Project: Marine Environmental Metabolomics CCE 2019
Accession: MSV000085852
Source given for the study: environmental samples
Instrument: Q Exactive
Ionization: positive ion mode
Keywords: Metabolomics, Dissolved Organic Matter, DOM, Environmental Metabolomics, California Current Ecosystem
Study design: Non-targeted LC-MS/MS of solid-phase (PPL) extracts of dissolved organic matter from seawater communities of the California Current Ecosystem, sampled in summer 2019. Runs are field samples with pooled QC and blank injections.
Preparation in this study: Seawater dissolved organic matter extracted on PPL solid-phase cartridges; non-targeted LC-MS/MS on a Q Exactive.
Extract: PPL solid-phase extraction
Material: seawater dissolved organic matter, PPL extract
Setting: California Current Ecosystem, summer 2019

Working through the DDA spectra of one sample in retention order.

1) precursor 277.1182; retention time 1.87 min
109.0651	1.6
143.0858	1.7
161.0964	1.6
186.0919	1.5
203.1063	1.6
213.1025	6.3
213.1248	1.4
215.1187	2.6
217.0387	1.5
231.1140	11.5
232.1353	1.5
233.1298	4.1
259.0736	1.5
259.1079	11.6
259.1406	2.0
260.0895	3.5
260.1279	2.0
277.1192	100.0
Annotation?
Composition C14H17N2O4+; not identified further. Confidence 1.00.
Assigned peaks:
  277.1192: precursor
  259.1079: C14H15N2O3+ loss of H2O
  233.1298: C13H17N2O2+ loss of CO2
  231.1140: C13H15N2O2+ loss of CH2O2
  215.1187: C13H15N2O+ loss of CH2O3
  213.1025: C13H13N2O+ loss of CH2O2 + H2O
  186.0919: C12H12NO+ loss of C2H5NO3
  161.0964: C11H13O+
  143.0858: C11H11+
  109.0651: C7H9O+

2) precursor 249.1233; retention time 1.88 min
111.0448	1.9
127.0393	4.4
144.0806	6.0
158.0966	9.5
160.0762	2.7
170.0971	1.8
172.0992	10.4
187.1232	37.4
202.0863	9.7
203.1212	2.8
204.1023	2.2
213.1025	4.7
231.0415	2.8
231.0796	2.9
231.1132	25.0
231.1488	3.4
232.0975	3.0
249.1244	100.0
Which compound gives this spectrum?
Composition C13H17N2O3+; not identified further. Confidence 1.00.
Assigned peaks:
  249.1244: precursor
  232.0975: C13H14NO3+ loss of NH3
  231.1132: C13H15N2O2+ loss of H2O
  213.1025: C13H13N2O+ loss of 2 H2O
  204.1023: C12H14NO2+ loss of CH3NO
  202.0863: C12H12NO2+ loss of CH5NO
  187.1232: C12H15N2+ loss of CH2O3
  172.0992: C11H12N2+•
  170.0971: C12H12N+ loss of CH5NO3
  160.0762: C10H10NO+ loss of C3H7NO2
  158.0966: C11H12N+ loss of C2H5NO3
  144.0806: C10H10N+
  127.0393: C6H7O3+
  111.0448: C6H7O2+

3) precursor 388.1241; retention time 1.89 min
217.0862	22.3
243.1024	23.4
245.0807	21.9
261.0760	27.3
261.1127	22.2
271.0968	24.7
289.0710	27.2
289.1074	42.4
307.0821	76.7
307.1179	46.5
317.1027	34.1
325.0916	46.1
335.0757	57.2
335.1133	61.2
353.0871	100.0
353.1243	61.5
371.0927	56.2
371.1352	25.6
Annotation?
C16H22NO10+; most likely C16H18O10 as [M+NH4]+. No structure assigned. Confidence 0.94.
Assigned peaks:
  353.0871: C16H17O9+ loss of H2O + NH3
  307.0821: C15H15O7+ loss of CH7NO3
  289.0710: C15H13O6+ loss of CH9NO4
  261.1127: C15H17O4+
  261.0760: C14H13O5+
  245.0807: C14H13O4+
  243.1024: C15H15O3+
  217.0862: C13H13O3+
